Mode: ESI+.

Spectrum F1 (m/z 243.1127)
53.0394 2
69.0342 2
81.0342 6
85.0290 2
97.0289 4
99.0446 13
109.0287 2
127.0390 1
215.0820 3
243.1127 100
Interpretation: Ion formula C14H15N2O2+; adduct and structure open. CE 27.5.
Peaks: 53.0394: C4H5+; 69.0342: C4H5O+; 81.0342: C5H5O+; 85.0290: C4H5O2+; 97.0289: C5H5O2+; 99.0446: C5H7O2+; 109.0287: C6H5O2+; 215.0820: C12H11N2O2+ (loss of C2H4); 243.1127: C14H15N2O2+ (precursor)

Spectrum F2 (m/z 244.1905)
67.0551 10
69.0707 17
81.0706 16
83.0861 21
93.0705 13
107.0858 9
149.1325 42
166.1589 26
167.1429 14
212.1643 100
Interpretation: Ion C13H26NO3+, likely [M+H]+ of C13H25NO3; structure open. Likely class: Fatty Acyls. CE 27.5.
Peaks: 67.0551: C5H7+; 69.0707: C5H9+; 81.0706: C6H9+; 83.0861: C6H11+; 93.0705: C7H9+; 107.0858: C8H11+; 149.1325: C11H17+ (loss of C2H9NO3); 166.1589: C11H20N+ (loss of C2H6O3); 167.1429: C11H19O+ (loss of C2H7NO2); 212.1643: C12H22NO2+ (loss of CH4O)

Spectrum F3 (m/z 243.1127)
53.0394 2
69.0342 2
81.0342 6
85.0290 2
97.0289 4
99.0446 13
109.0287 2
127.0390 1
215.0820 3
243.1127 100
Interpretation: Ion formula C14H15N2O2+; adduct and structure open. CE 27.5.
Peaks: 53.0394: C4H5+; 69.0342: C4H5O+; 81.0342: C5H5O+; 85.0290: C4H5O2+; 97.0289: C5H5O2+; 99.0446: C5H7O2+; 109.0287: C6H5O2+; 215.0820: C12H11N2O2+ (loss of C2H4); 243.1127: C14H15N2O2+ (precursor)

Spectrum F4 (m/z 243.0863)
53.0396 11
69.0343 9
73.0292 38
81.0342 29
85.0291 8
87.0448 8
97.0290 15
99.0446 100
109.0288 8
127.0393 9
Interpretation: Ion formula C11H15O6+; adduct and structure open. CE 27.5.
Peaks: 53.0396: C4H5+; 69.0343: C4H5O+; 73.0292: C3H5O2+; 81.0342: C5H5O+; 85.0291: C4H5O2+; 87.0448: C4H7O2+; 97.0290: C5H5O2+; 99.0446: C5H7O2+; 109.0288: C6H5O2+; 127.0393: C6H7O3+

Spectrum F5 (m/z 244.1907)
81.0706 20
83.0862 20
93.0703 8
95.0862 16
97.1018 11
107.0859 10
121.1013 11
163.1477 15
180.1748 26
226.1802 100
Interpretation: Ion C13H26NO3+, likely [M+H]+ of C13H25NO3; structure open. Likely class: Fatty Acyls. CE 27.5.
Peaks: 81.0706: C6H9+; 83.0862: C6H11+; 93.0703: C7H9+; 95.0862: C7H11+; 97.1018: C7H13+; 107.0859: C8H11+; 121.1013: C9H13+; 163.1477: C12H19+ (loss of CH7NO3); 180.1748: C12H22N+ (loss of CH2O2 + H2O); 226.1802: C13H24NO2+ (loss of H2O)
Ranked candidates for C13H25NO3 [M+H]+: 13-amino-13-oxotridecanoic acid, NC(=O)CCCCCCCCCCCC(=O)O (in silico) 21%; not listed 79%

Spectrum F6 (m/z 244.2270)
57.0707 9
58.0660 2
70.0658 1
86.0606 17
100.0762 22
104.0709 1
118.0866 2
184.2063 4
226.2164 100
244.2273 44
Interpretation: Ion C14H30NO2+, likely [M+H]+ of C14H29NO2; structure open. CE 27.5.
Peaks: 57.0707: C4H9+; 86.0606: C4H8NO+; 100.0762: C5H10NO+; 226.2164: C14H28NO+ (loss of H2O); 244.2273: C14H30NO2+ (precursor)

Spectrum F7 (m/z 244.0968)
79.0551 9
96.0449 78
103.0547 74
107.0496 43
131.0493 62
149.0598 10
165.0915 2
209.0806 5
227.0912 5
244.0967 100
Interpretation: Ion formula C14H14NO3+; adduct and structure open. Likely class: Phenylpropanoic acids. CE 27.5.
Peaks: 79.0551: C6H7+; 96.0449: C5H6NO+; 103.0547: C8H7+; 107.0496: C7H7O+; 131.0493: C9H7O+; 149.0598: C9H9O2+ (loss of C5H5NO); 244.0967: C14H14NO3+ (precursor)
Ranked candidates for C14H14NO3 [M]+: 2-(3-hydroxypyridin-1-ium-1-yl)-3-phenylpropanoate, O=C(O)C(Cc1ccccc1)[n+]1cccc(O)c1 30%; not listed 70%

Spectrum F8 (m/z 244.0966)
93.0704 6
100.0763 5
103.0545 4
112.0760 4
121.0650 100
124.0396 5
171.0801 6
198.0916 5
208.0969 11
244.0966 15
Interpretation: Ion formula C14H14NO3+; adduct and structure open. CE 27.5.
Peaks: 93.0704: C7H9+; 112.0760: C6H10NO+; 121.0650: C8H9O+; 124.0396: C6H6NO2+; 171.0801: C12H11O+ (loss of C2H3NO2); 198.0916: C13H12NO+ (loss of CH2O2); 244.0966: C14H14NO3+ (precursor)

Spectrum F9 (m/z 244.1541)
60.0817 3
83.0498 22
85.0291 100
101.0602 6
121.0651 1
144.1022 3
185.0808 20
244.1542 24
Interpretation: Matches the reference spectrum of CAR 5:1: C12H22NO4, ion [M]+. The chain is known only by its carbons and double bonds. Belongs to acylcarnitine. CE 27.5.
Peaks: 60.0817: C3H10N+; 83.0498: C5H7O+; 85.0291: C4H5O2+; 101.0602: C5H9O2+; 144.1022: C7H14NO2+; 185.0808: C9H13O4+ (loss of C3H9N); 244.1542: C12H22NO4+ (precursor)

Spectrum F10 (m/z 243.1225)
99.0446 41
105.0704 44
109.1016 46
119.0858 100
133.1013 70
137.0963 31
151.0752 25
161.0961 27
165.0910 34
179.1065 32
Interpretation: Ion C12H19O5+, likely [M+H]+ of C12H18O5; structure open. CE 27.5.
Peaks: 99.0446: C5H7O2+; 105.0704: C8H9+; 109.1016: C8H13+; 119.0858: C9H11+; 133.1013: C10H13+; 137.0963: C9H13O+; 151.0752: C9H11O2+ (loss of C3H8O3); 161.0961: C11H13O+ (loss of CH6O4); 165.0910: C10H13O2+ (loss of C2H6O3); 179.1065: C11H15O2+ (loss of CH2O2 + H2O)

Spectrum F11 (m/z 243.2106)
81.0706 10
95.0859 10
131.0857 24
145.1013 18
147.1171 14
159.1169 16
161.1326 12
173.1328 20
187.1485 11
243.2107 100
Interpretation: Ion formula C18H27+; adduct and structure open. CE 27.5.
Peaks: 81.0706: C6H9+; 95.0859: C7H11+; 131.0857: C10H11+; 145.1013: C11H13+ (loss of C7H14); 147.1171: C11H15+ (loss of C7H12); 159.1169: C12H15+ (loss of C6H12); 161.1326: C12H17+ (loss of C6H10); 173.1328: C13H17+ (loss of C5H10); 187.1485: C14H19+ (loss of C4H8); 243.2107: C18H27+ (precursor)
Ranked candidates for C18H28O [M+H-H2O]+: CCC=CCC=CCC=CC=CC(O)CC=CCC (in silico) 4%; CCC=CCC=CC=CC(O)CC=CCC=CCC (in silico) 3%; CCC=CCC=CCC=CCC=CC=CC(O)CC (in silico) 3%; not listed 90%

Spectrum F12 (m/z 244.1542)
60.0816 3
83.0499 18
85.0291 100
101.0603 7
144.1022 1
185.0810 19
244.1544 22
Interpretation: C12H22NO4, seen as [M]+: CAR 5:1. Compound class: acylcarnitine. CE 27.5.
Peaks: 60.0816: C3H10N+; 83.0499: C5H7O+; 85.0291: C4H5O2+; 101.0603: C5H9O2+; 144.1022: C7H14NO2+; 185.0810: C9H13O4+ (loss of C3H9N); 244.1544: C12H22NO4+ (precursor)

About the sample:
Source given for the study: Coptis chinensis
Mass spectrometer: Q Exactive
Dataset: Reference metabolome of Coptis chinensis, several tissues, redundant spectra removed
